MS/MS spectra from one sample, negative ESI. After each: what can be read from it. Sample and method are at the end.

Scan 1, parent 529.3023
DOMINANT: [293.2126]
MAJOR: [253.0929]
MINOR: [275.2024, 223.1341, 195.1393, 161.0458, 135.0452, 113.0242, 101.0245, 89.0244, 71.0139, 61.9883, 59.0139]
The ion is C27H45O10-. Energy setting: 27.5.
Annotated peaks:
293.2126 C18H29O3-
275.2024 C18H27O2-
253.0929 C9H17O8-
223.1341 C13H19O3-
195.1393 C12H19O2-
161.0458 C6H9O5-
135.0452 C8H7O2-
113.0242 C5H5O3-
101.0245 C4H5O3-
89.0244 C3H5O3-
71.0139 C3H3O2-
59.0139 C2H3O2-

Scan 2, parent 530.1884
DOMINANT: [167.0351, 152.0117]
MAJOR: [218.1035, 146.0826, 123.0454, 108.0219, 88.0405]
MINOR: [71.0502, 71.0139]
Ion formula probably C23H32NO13-. Energy setting: 27.5.
Annotated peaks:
218.1035 C9H16NO5-
167.0351 C8H7O4-
152.0117 C7H4O4-•
146.0826 C6H12NO3-
123.0454 C7H7O2-
108.0219 C6H4O2-•
88.0405 C3H6NO2-
71.0502 C4H7O-
71.0139 C3H3O2-

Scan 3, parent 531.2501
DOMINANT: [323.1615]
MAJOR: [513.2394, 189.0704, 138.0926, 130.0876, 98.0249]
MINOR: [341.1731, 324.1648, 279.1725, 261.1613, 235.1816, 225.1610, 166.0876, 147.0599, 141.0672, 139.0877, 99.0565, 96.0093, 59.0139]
Level 4: C31H36N2O6 | [M-H]-. Energy setting: 27.5.
Annotated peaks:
513.2394 C31H33N2O5- (loss of H2O)
341.1731 C16H25N2O6- (loss of C15H10)
323.1615 C16H23N2O5-
279.1725 C15H23N2O3-
261.1613 C15H21N2O2-
235.1816 C14H23N2O-
225.1610 C12H21N2O2-
189.0704 C15H9-
166.0876 C9H12NO2-
141.0672 C6H9N2O2-
139.0877 C7H11N2O-
138.0926 C8H12NO-
130.0876 C6H12NO2-
99.0565 C4H7N2O-
98.0249 C4H4NO2-
96.0093 C4H2NO2-
59.0139 C2H3O2-

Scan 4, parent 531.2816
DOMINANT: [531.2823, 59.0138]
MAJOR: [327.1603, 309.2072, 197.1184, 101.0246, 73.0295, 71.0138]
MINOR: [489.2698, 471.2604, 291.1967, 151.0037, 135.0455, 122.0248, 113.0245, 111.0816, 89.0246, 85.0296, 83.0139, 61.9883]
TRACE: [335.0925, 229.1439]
C26H43O11-; most likely C26H44O11 as [M-H]-. No structure assigned. Energy setting: 27.5.
Annotated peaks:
531.2823 C26H43O11- precursor
489.2698 C24H41O10- (loss of C2H2O)
471.2604 C24H39O9- (loss of C2H4O2)
309.2072 C18H29O4-
291.1967 C18H27O3-
229.1439 C12H21O4-
197.1184 C11H17O3-
135.0455 C8H7O2-
113.0245 C5H5O3-
111.0816 C7H11O-
101.0246 C4H5O3-
89.0246 C3H5O3-
85.0296 C4H5O2-
83.0139 C4H3O2-
73.0295 C3H5O2-
71.0138 C3H3O2-
59.0138 C2H3O2-

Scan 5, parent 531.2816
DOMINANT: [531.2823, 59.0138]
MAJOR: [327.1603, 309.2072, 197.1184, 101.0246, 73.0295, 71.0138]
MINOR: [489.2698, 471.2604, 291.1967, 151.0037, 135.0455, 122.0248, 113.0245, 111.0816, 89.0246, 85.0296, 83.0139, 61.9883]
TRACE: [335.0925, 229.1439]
C26H43O11-; most likely C26H44O11 as [M-H]-. No structure assigned. Energy setting: 27.5.
Annotated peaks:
531.2823 C26H43O11- precursor
489.2698 C24H41O10- (loss of C2H2O)
471.2604 C24H39O9- (loss of C2H4O2)
309.2072 C18H29O4-
291.1967 C18H27O3-
229.1439 C12H21O4-
197.1184 C11H17O3-
135.0455 C8H7O2-
113.0245 C5H5O3-
111.0816 C7H11O-
101.0246 C4H5O3-
89.0246 C3H5O3-
85.0296 C4H5O2-
83.0139 C4H3O2-
73.0295 C3H5O2-
71.0138 C3H3O2-
59.0138 C2H3O2-

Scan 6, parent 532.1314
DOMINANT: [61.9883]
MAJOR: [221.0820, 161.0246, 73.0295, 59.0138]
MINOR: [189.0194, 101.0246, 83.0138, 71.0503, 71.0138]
Precursor ion composition C21H26NO15-; no structure assigned. Energy setting: 27.5.
Annotated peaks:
221.0820 C12H13O4-
161.0246 C9H5O3-
101.0246 C4H5O3-
83.0138 C4H3O2-
73.0295 C3H5O2-
71.0503 C4H7O-
71.0138 C3H3O2-
59.0138 C2H3O2-

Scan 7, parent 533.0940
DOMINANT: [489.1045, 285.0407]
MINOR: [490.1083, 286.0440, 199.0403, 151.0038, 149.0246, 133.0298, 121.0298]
Level 3: C24H22O14 | [M-H]- | Luteolin 7-O-(6''-malonylglucoside) or isomer | O=C(O)CC(=O)OCC1OC(Oc2cc(O)c3c(=O)cc(-c4ccc(O)c(O)c4)oc3c2)C(O)C(O)C1O. Energy setting: 27.5.
Annotated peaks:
489.1045 C23H21O12- (loss of CO2)
285.0407 C15H9O6-

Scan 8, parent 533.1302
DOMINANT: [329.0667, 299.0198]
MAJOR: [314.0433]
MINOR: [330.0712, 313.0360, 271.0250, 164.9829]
C25H25O13-; most likely C25H26O13 as [M-H]-. No structure assigned. Energy setting: 27.5.
Annotated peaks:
329.0667 C17H13O7-
314.0433 C16H10O7-•
313.0360 C16H9O7-

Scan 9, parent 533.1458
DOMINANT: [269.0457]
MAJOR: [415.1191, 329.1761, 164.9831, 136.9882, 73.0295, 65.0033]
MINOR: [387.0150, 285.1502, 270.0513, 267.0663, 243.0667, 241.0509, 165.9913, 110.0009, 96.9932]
C29H25O10-; most likely C29H26O10 as [M-H]-. No structure assigned. Energy setting: 27.5.
Annotated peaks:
415.1191 C25H19O6- (loss of C4H6O4)
269.0457 C15H9O5-
267.0663 C16H11O4-
243.0667 C14H11O4-
241.0509 C14H9O4-
96.9932 C4HO3-
73.0295 C3H5O2-
65.0033 C4HO-

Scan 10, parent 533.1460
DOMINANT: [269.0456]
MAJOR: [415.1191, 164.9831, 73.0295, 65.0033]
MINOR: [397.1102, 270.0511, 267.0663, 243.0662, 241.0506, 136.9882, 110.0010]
C29H25O10-; most likely C29H26O10 as [M-H]-. No structure assigned. Energy setting: 27.5.
Annotated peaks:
415.1191 C25H19O6- (loss of C4H6O4)
269.0456 C15H9O5-
267.0663 C16H11O4-
243.0662 C14H11O4-
241.0506 C14H9O4-
73.0295 C3H5O2-
65.0033 C4HO-

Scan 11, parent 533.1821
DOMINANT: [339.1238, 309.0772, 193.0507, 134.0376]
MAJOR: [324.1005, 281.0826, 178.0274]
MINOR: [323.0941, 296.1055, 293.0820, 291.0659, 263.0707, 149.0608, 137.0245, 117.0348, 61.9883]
The ion is C30H29O9-. Energy setting: 27.5.
Annotated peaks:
339.1238 C20H19O5- (loss of C10H10O4)
324.1005 C19H16O5-•
323.0941 C19H15O5-
309.0772 C18H13O5-
293.0820 C18H13O4-
291.0659 C18H11O4-
281.0826 C17H13O4-
193.0507 C10H9O4-
178.0274 C9H6O4-•
149.0608 C9H9O2-
137.0245 C7H5O3-
134.0376 C8H6O2-•
117.0348 C8H5O-

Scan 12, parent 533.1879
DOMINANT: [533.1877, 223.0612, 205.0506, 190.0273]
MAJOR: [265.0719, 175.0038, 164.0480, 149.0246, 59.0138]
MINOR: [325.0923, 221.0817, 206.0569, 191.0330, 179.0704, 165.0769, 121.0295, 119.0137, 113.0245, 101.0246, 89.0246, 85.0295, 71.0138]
The ion is C23H33O14-. Energy setting: 27.5.
Annotated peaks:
533.1877 C23H33O14- precursor
325.0923 C15H17O8-
265.0719 C13H13O6-
223.0612 C11H11O5-
221.0817 C12H13O4-
205.0506 C11H9O4-
190.0273 C10H6O4-•
165.0769 C6H13O5-
164.0480 C9H8O3-•
149.0246 C8H5O3-
121.0295 C7H5O2-
113.0245 C5H5O3-
101.0246 C4H5O3-
89.0246 C3H5O3-
85.0295 C4H5O2-
71.0138 C3H3O2-
59.0138 C2H3O2-

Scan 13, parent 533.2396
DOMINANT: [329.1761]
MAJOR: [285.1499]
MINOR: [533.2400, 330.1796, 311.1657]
C28H37O10-; most likely C28H38O10 as [M-H]-. No structure assigned. Energy setting: 27.5.
Annotated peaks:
533.2400 C28H37O10- precursor
329.1761 C20H25O4-
311.1657 C20H23O3-
285.1499 C18H21O3-

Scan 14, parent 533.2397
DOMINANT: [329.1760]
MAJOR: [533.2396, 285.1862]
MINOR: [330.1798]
C28H37O10-; most likely C28H38O10 as [M-H]-. No structure assigned. Class: Prenol lipids. Energy setting: 27.5.
Annotated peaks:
533.2396 C28H37O10- precursor
329.1760 C20H25O4-
285.1862 C19H25O2-

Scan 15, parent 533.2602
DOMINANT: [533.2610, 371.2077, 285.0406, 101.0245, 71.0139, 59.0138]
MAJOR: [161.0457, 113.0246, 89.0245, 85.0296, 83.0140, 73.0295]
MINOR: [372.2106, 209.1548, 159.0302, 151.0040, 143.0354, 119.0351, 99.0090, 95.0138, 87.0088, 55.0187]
The ion is C25H41O12-. Energy setting: 27.5.
Annotated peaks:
533.2610 C25H41O12- precursor
371.2077 C19H31O7- (loss of C6H10O5)
285.0406 C15H9O6-
209.1548 C13H21O2-
161.0457 C6H9O5-
159.0302 C6H7O5-
143.0354 C6H7O4-
119.0351 C4H7O4-
113.0246 C5H5O3-
101.0245 C4H5O3-
99.0090 C4H3O3-
95.0138 C5H3O2-
89.0245 C3H5O3-
87.0088 C3H3O3-
85.0296 C4H5O2-
83.0140 C4H3O2-
73.0295 C3H5O2-
71.0139 C3H3O2-
59.0138 C2H3O2-
55.0187 C3H3O-

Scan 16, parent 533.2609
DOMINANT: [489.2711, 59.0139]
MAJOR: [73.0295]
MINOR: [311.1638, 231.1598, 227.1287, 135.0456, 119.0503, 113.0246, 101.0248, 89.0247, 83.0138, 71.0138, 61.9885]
The ion is C25H41O12-. Energy setting: 27.5.
Annotated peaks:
489.2711 C24H41O10- (loss of CO2)
231.1598 C12H23O4-
227.1287 C12H19O4-
135.0456 C8H7O2-
119.0503 C8H7O-
113.0246 C5H5O3-
101.0248 C4H5O3-
89.0247 C3H5O3-
83.0138 C4H3O2-
73.0295 C3H5O2-
71.0138 C3H3O2-
59.0139 C2H3O2-

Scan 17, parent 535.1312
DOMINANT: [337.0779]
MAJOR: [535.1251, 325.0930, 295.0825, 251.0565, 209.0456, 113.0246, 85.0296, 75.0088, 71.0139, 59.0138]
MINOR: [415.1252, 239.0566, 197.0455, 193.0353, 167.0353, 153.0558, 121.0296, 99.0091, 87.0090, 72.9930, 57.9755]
C21H27O16-; most likely C21H28O16 as [M-H]-. No structure assigned. Energy setting: 27.5.
Annotated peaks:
535.1251 C21H27O16- precursor
415.1252 C18H23O11- (loss of C3H4O5)
337.0779 C12H17O11- (loss of C9H10O5)
325.0930 C15H17O8-
295.0825 C14H15O7-
251.0565 C12H11O6-
239.0566 C11H11O6-
209.0456 C10H9O5-
197.0455 C9H9O5-
193.0353 C6H9O7-
167.0353 C8H7O4-
153.0558 C8H9O3-
121.0296 C7H5O2-
113.0246 C5H5O3-
99.0091 C4H3O3-
87.0090 C3H3O3-
85.0296 C4H5O2-
75.0088 C2H3O3-
72.9930 C2HO3-
71.0139 C3H3O2-
59.0138 C2H3O2-

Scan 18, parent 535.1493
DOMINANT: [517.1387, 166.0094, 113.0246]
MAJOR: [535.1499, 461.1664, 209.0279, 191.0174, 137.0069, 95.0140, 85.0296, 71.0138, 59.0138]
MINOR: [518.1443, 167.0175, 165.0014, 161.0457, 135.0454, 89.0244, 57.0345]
Level 4: C22H32O13S | [M-H]-. Energy setting: 27.5.
Annotated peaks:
535.1499 C22H31O13S- precursor
517.1387 C22H29O12S- (loss of H2O)
461.1664 C20H29O12- (loss of C2H2OS)
209.0279 C10H9O3S-
191.0174 C10H7O2S-
167.0175 C8H7O2S-
166.0094 C8H6O2S-•
165.0014 C8H5O2S-
161.0457 C6H9O5-
137.0069 C7H5OS-
135.0454 C8H7O2-
113.0246 C5H5O3-
95.0140 C5H3O2-
89.0244 C3H5O3-
85.0296 C4H5O2-
71.0138 C3H3O2-
59.0138 C2H3O2-
57.0345 C3H5O-

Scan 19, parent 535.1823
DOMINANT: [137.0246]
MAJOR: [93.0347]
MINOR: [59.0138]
C26H31O12-; most likely C26H32O12 as [M-H]-. No structure assigned. Energy setting: 27.5.
Annotated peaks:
137.0246 C7H5O3-
93.0347 C6H5O-
59.0138 C2H3O2-

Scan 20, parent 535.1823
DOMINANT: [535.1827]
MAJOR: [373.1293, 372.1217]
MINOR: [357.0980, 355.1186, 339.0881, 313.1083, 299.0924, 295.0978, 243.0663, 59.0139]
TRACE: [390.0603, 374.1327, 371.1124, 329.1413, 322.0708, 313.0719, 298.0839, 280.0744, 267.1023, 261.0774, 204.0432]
C26H31O12-; most likely C26H32O12 as [M-H]-. No structure assigned. Energy setting: 27.5.
Annotated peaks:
535.1827 C26H31O12- precursor
373.1293 C20H21O7- (loss of C6H10O5)
372.1217 C20H20O7-•
357.0980 C19H17O7- (loss of C7H14O5)
355.1186 C20H19O6- (loss of C6H12O6)
339.0881 C19H15O6- (loss of C7H16O6)
313.1083 C18H17O5-
313.0719 C17H13O6-
299.0924 C17H15O5-
295.0978 C18H15O4-
267.1023 C17H15O3-
261.0774 C14H13O5-
243.0663 C14H11O4-
59.0139 C2H3O2-

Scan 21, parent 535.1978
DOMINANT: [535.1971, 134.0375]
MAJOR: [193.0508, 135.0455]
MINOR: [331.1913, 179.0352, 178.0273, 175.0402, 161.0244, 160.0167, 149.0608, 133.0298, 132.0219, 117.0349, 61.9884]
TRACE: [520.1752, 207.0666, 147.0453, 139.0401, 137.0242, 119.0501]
The ion is C30H31O9-. Energy setting: 27.5.
Annotated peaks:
535.1971 C30H31O9- precursor
207.0666 C11H11O4-
193.0508 C10H9O4-
179.0352 C9H7O4-
175.0402 C10H7O3-
161.0244 C9H5O3-
149.0608 C9H9O2-
147.0453 C9H7O2-
139.0401 C7H7O3-
137.0242 C7H5O3-
135.0455 C8H7O2-
134.0375 C8H6O2-•
133.0298 C8H5O2-
119.0501 C8H7O-
117.0349 C8H5O-

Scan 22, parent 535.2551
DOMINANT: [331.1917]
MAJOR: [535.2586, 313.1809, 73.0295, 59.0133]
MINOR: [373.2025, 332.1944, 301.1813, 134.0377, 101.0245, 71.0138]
C28H39O10-; most likely C28H40O10 as [M-H]-. No structure assigned. Energy setting: 27.5.
Annotated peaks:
535.2586 C28H39O10- precursor
373.2025 C22H29O5- (loss of C6H10O5)
331.1917 C20H27O4-
313.1809 C20H25O3-
301.1813 C19H25O3-
101.0245 C4H5O3-
73.0295 C3H5O2-
71.0138 C3H3O2-
59.0133 C2H3O2-

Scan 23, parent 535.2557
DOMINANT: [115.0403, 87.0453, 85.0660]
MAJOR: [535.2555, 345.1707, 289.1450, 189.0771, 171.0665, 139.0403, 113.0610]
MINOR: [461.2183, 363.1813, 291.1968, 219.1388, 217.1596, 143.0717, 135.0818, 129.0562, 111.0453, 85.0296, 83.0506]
C28H39O10-; most likely C28H40O10 as [M-H]-. No structure assigned. Energy setting: 27.5.
Annotated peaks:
535.2555 C28H39O10- precursor
461.2183 C25H33O8- (loss of C3H6O2)
363.1813 C20H27O6- (loss of C8H12O4)
345.1707 C20H25O5- (loss of C8H14O5)
291.1968 C18H27O3-
289.1450 C17H21O4-
219.1388 C14H19O2-
217.1596 C15H21O-
189.0771 C8H13O5-
171.0665 C8H11O4-
143.0717 C7H11O3-
139.0403 C7H7O3-
135.0818 C9H11O-
129.0562 C6H9O3-
115.0403 C5H7O3-
113.0610 C6H9O2-
111.0453 C6H7O2-
87.0453 C4H7O2-
85.0660 C5H9O-
85.0296 C4H5O2-
83.0506 C5H7O-

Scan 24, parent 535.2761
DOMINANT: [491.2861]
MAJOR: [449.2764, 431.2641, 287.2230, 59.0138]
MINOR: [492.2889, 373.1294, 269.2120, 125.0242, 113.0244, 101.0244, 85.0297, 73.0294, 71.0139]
The ion is C25H43O12-. Energy setting: 27.5.
Annotated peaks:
491.2861 C24H43O10- (loss of CO2)
449.2764 C22H41O9- (loss of C3H2O3)
431.2641 C22H39O8- (loss of C3H4O4)
287.2230 C16H31O4-
269.2120 C16H29O3-
125.0242 C6H5O3-
113.0244 C5H5O3-
101.0244 C4H5O3-
85.0297 C4H5O2-
73.0294 C3H5O2-
71.0139 C3H3O2-
59.0138 C2H3O2-

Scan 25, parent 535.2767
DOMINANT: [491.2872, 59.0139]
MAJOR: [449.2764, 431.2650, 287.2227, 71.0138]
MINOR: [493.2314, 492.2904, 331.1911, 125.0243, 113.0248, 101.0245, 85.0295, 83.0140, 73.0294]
C25H43O12-; most likely C25H44O12 as [M-H]-. No structure assigned. Energy setting: 27.5.
Annotated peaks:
493.2314 C22H37O12- (loss of C3H6)
491.2872 C24H43O10- (loss of CO2)
449.2764 C22H41O9- (loss of C3H2O3)
431.2650 C22H39O8- (loss of C3H4O4)
287.2227 C16H31O4-
125.0243 C6H5O3-
113.0248 C5H5O3-
101.0245 C4H5O3-
85.0295 C4H5O2-
83.0140 C4H3O2-
73.0294 C3H5O2-
71.0138 C3H3O2-
59.0139 C2H3O2-

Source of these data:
Organism listed for the study: Scutellaria barbata
MS platform: Q Exactive
Project: Reference metabolome of Scutellaria barbata, several tissues, redundant spectra removed
